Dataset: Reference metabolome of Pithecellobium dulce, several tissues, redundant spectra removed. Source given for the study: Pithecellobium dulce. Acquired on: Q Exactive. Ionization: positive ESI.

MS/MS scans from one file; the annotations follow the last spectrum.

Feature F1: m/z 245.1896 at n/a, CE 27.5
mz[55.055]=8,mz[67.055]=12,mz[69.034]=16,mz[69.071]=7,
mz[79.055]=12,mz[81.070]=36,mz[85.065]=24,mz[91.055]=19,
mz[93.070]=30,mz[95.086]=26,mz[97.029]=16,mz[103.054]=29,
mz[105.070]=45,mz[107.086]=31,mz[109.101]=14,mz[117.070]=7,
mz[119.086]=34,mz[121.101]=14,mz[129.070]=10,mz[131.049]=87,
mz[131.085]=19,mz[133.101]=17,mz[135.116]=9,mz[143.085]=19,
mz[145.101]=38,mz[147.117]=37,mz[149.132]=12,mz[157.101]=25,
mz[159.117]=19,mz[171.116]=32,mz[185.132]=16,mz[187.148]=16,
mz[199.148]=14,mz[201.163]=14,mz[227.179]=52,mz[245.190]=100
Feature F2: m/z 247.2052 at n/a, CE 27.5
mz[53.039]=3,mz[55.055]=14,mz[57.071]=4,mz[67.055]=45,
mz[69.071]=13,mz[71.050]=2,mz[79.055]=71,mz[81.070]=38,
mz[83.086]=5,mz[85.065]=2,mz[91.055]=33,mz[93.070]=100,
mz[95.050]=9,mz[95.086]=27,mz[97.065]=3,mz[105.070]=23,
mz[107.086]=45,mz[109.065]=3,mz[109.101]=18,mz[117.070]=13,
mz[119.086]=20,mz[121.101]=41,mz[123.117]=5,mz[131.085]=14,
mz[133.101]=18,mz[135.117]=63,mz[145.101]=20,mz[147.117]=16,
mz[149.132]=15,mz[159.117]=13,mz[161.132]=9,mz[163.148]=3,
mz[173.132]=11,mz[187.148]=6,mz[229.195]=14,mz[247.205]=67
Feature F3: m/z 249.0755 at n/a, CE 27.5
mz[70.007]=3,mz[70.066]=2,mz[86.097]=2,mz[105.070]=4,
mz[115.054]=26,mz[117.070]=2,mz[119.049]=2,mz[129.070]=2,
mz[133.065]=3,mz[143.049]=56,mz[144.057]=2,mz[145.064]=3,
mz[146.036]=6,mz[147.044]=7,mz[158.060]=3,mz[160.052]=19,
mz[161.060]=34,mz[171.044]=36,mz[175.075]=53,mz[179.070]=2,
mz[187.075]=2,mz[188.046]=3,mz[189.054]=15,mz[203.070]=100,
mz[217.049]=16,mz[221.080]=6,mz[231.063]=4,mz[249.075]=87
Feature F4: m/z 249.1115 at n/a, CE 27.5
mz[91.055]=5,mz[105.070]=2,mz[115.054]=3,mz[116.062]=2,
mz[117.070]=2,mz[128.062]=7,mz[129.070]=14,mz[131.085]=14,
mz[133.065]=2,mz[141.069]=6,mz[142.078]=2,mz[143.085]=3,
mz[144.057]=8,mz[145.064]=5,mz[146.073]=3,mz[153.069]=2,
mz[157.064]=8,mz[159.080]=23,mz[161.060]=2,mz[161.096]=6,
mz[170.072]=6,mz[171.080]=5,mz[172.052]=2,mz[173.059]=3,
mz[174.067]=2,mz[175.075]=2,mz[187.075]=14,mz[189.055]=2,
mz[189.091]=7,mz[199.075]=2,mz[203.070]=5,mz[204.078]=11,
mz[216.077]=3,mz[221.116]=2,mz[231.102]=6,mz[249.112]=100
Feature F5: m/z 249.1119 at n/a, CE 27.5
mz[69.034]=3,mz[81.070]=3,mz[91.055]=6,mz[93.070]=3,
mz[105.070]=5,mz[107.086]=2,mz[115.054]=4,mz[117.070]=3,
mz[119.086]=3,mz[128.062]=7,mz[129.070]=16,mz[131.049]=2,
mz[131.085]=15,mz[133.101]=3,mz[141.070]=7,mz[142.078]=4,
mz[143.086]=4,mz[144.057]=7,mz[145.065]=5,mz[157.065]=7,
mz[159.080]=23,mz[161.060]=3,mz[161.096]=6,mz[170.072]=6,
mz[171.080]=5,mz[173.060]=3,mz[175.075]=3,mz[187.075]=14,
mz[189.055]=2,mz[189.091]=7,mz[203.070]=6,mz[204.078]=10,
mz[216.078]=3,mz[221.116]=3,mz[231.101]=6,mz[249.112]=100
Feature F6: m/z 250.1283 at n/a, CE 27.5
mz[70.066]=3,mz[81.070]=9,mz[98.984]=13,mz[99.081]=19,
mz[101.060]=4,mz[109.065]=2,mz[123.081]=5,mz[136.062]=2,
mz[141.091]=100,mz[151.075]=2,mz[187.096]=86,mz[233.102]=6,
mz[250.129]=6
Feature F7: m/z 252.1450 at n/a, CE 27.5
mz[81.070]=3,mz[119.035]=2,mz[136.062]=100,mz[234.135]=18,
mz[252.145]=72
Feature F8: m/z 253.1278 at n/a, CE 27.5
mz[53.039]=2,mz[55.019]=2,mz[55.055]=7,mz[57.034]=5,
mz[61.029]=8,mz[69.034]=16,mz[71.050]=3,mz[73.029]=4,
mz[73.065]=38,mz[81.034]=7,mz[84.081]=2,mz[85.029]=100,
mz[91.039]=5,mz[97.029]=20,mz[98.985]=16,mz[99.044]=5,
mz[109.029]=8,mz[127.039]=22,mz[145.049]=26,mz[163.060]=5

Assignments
F1 (245.1896): Composition C17H25O+; not identified further.
Peak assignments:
- 55.055 = C4H7+ loss of C13H18O
- 67.055 = C5H7+ loss of C12H18O
- 69.034 = C4H5O+ loss of C13H20
- 69.071 = C5H9+ loss of C12H16O
- 79.055 = C6H7+ loss of C11H18O
- 81.070 = C6H9+ loss of C11H16O
- 85.065 = C5H9O+ loss of C12H16
- 91.055 = C7H7+ loss of C10H18O
- 93.070 = C7H9+ loss of C10H16O
- 95.086 = C7H11+ loss of C10H14O
- 103.054 = C8H7+ loss of C9H18O
- 105.070 = C8H9+ loss of C9H16O
- 107.086 = C8H11+ loss of C9H14O
- 109.101 = C8H13+ loss of C9H12O
- 117.070 = C9H9+ loss of C8H16O
- 119.086 = C9H11+ loss of C8H14O
- 121.101 = C9H13+ loss of C8H12O
- 129.070 = C10H9+ loss of C7H16O
- 131.049 = C9H7O+ loss of C8H18
- 131.085 = C10H11+ loss of C7H14O
- 133.101 = C10H13+ loss of C7H12O
- 135.116 = C10H15+ loss of C7H10O
- 143.085 = C11H11+ loss of C6H14O
- 145.101 = C11H13+ loss of C6H12O
- 147.117 = C11H15+ loss of C6H10O
- 149.132 = C11H17+ loss of C6H8O
- 157.101 = C12H13+ loss of C5H12O
- 159.117 = C12H15+ loss of C5H10O
- 171.116 = C13H15+ loss of C4H10O
- 185.132 = C14H17+ loss of C3H8O
- 187.148 = C14H19+ loss of C3H6O
- 199.148 = C15H19+ loss of C2H6O
- 201.163 = C15H21+ loss of C2H4O
- 227.179 = C17H23+ loss of H2O
- 245.190 = C17H25O+ (precursor)
F2 (247.2052): Composition C17H27O+; not identified further.
Peak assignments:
- 55.055 = C4H7+ loss of C13H20O
- 57.071 = C4H9+ loss of C13H18O
- 67.055 = C5H7+ loss of C12H20O
- 69.071 = C5H9+ loss of C12H18O
- 79.055 = C6H7+ loss of C11H20O
- 81.070 = C6H9+ loss of C11H18O
- 83.086 = C6H11+ loss of C11H16O
- 91.055 = C7H7+ loss of C10H20O
- 93.070 = C7H9+ loss of C10H18O
- 95.050 = C6H7O+ loss of C11H20
- 95.086 = C7H11+ loss of C10H16O
- 105.070 = C8H9+ loss of C9H18O
- 107.086 = C8H11+ loss of C9H16O
- 109.101 = C8H13+ loss of C9H14O
- 117.070 = C9H9+ loss of C8H18O
- 119.086 = C9H11+ loss of C8H16O
- 121.101 = C9H13+ loss of C8H14O
- 123.117 = C9H15+ loss of C8H12O
- 131.085 = C10H11+ loss of C7H16O
- 133.101 = C10H13+ loss of C7H14O
- 135.117 = C10H15+ loss of C7H12O
- 145.101 = C11H13+ loss of C6H14O
- 147.117 = C11H15+ loss of C6H12O
- 149.132 = C11H17+ loss of C6H10O
- 159.117 = C12H15+ loss of C5H12O
- 161.132 = C12H17+ loss of C5H10O
- 173.132 = C13H17+ loss of C4H10O
- 187.148 = C14H19+ loss of C3H8O
- 229.195 = C17H25+ loss of H2O
- 247.205 = C17H27O+ (precursor)
F3 (249.0755): Composition C13H13O5+; not identified further.
Peak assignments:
- 115.054 = C9H7+ loss of C4H6O5
- 143.049 = C10H7O+ loss of C3H6O4
- 147.044 = C9H7O2+ loss of C4H6O3
- 160.052 = C10H8O2+•
- 161.060 = C10H9O2+ loss of C3H4O3
- 171.044 = C11H7O2+ loss of C2H6O3
- 175.075 = C11H11O2+ loss of C2H2O3
- 189.054 = C11H9O3+ loss of C2H4O2
- 203.070 = C12H11O3+ loss of CH2O2
- 217.049 = C12H9O4+ loss of CH4O
- 249.075 = C13H13O5+ (precursor)
F4 (249.1115): Composition C14H17O4+; not identified further.
Peak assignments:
- 91.055 = C7H7+ loss of C7H10O4
- 105.070 = C8H9+ loss of C6H8O4
- 115.054 = C9H7+ loss of C5H10O4
- 117.070 = C9H9+ loss of C5H8O4
- 128.062 = C10H8+•
- 129.070 = C10H9+ loss of C4H8O4
- 131.085 = C10H11+ loss of C4H6O4
- 133.065 = C9H9O+ loss of C5H8O3
- 141.069 = C11H9+ loss of C3H8O4
- 143.085 = C11H11+ loss of C3H6O4
- 144.057 = C10H8O+•
- 145.064 = C10H9O+ loss of C4H8O3
- 146.073 = C10H10O+•
- 153.069 = C12H9+ loss of C2H8O4
- 157.064 = C11H9O+ loss of C3H8O3
- 159.080 = C11H11O+ loss of C3H6O3
- 161.060 = C10H9O2+ loss of C4H8O2
- 161.096 = C11H13O+ loss of C3H4O3
- 170.072 = C12H10O+•
- 171.080 = C12H11O+ loss of C2H6O3
- 173.059 = C11H9O2+ loss of C3H8O2
- 175.075 = C11H11O2+ loss of C3H6O2
- 187.075 = C12H11O2+ loss of C2H6O2
- 189.055 = C11H9O3+ loss of C3H8O
- 189.091 = C12H13O2+ loss of C2H4O2
- 199.075 = C13H11O2+ loss of CH6O2
- 203.070 = C12H11O3+ loss of C2H6O
- 204.078 = C12H12O3+•
- 216.077 = C13H12O3+•
- 231.102 = C14H15O3+ loss of H2O
- 249.112 = C14H17O4+ (precursor)
F5 (249.1119): Composition C14H17O4+; not identified further.
Peak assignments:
- 69.034 = C4H5O+ loss of C10H12O3
- 81.070 = C6H9+ loss of C8H8O4
- 91.055 = C7H7+ loss of C7H10O4
- 93.070 = C7H9+ loss of C7H8O4
- 105.070 = C8H9+ loss of C6H8O4
- 107.086 = C8H11+ loss of C6H6O4
- 115.054 = C9H7+ loss of C5H10O4
- 117.070 = C9H9+ loss of C5H8O4
- 119.086 = C9H11+ loss of C5H6O4
- 128.062 = C10H8+•
- 129.070 = C10H9+ loss of C4H8O4
- 131.049 = C9H7O+ loss of C5H10O3
- 131.085 = C10H11+ loss of C4H6O4
- 133.101 = C10H13+ loss of C4H4O4
- 141.070 = C11H9+ loss of C3H8O4
- 142.078 = C11H10+•
- 143.086 = C11H11+ loss of C3H6O4
- 144.057 = C10H8O+•
- 145.065 = C10H9O+ loss of C4H8O3
- 157.065 = C11H9O+ loss of C3H8O3
- 159.080 = C11H11O+ loss of C3H6O3
- 161.060 = C10H9O2+ loss of C4H8O2
- 161.096 = C11H13O+ loss of C3H4O3
- 170.072 = C12H10O+•
- 171.080 = C12H11O+ loss of C2H6O3
- 173.060 = C11H9O2+ loss of C3H8O2
- 175.075 = C11H11O2+ loss of C3H6O2
- 187.075 = C12H11O2+ loss of C2H6O2
- 189.055 = C11H9O3+ loss of C3H8O
- 189.091 = C12H13O2+ loss of C2H4O2
- 203.070 = C12H11O3+ loss of C2H6O
- 204.078 = C12H12O3+•
- 216.078 = C13H12O3+•
- 231.101 = C14H15O3+ loss of H2O
- 249.112 = C14H17O4+ (precursor)
F6 (250.1283): Composition C10H20NO6+; not identified further.
Peak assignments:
- 81.070 = C6H9+ loss of C4H11NO6
- 99.081 = C6H11O+ loss of C4H9NO5
- 101.060 = C5H9O2+ loss of C5H11NO4
- 123.081 = C8H11O+ loss of C2H9NO5
- 141.091 = C8H13O2+ loss of C2H7NO4
- 187.096 = C9H15O4+ loss of CH5NO2
- 233.102 = C10H17O6+ loss of NH3
- 250.129 = C10H20NO6+ (precursor)
F7 (252.1450): Ion C11H18N5O2+, likely [M+H]+ of C11H17N5O2; structure open.
Peak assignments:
- 136.062 = C5H6N5+ loss of C6H12O2
- 234.135 = C11H16N5O+ loss of H2O
- 252.145 = C11H18N5O2+ (precursor)
F8 (253.1278): Ion C10H21O7+, likely [M+H]+ of C10H20O7; structure open.
Peak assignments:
- 55.055 = C4H7+ loss of C6H14O7
- 57.034 = C3H5O+ loss of C7H16O6
- 61.029 = C2H5O2+ loss of C8H16O5
- 69.034 = C4H5O+ loss of C6H16O6
- 73.065 = C4H9O+ loss of C6H12O6
- 81.034 = C5H5O+ loss of C5H16O6
- 85.029 = C4H5O2+ loss of C6H16O5
- 91.039 = C3H7O3+ loss of C7H14O4
- 97.029 = C5H5O2+ loss of C5H16O5
- 99.044 = C5H7O2+ loss of C5H14O5
- 109.029 = C6H5O2+ loss of C4H16O5
- 127.039 = C6H7O3+ loss of C4H14O4
- 163.060 = C6H11O5+ loss of C4H10O2
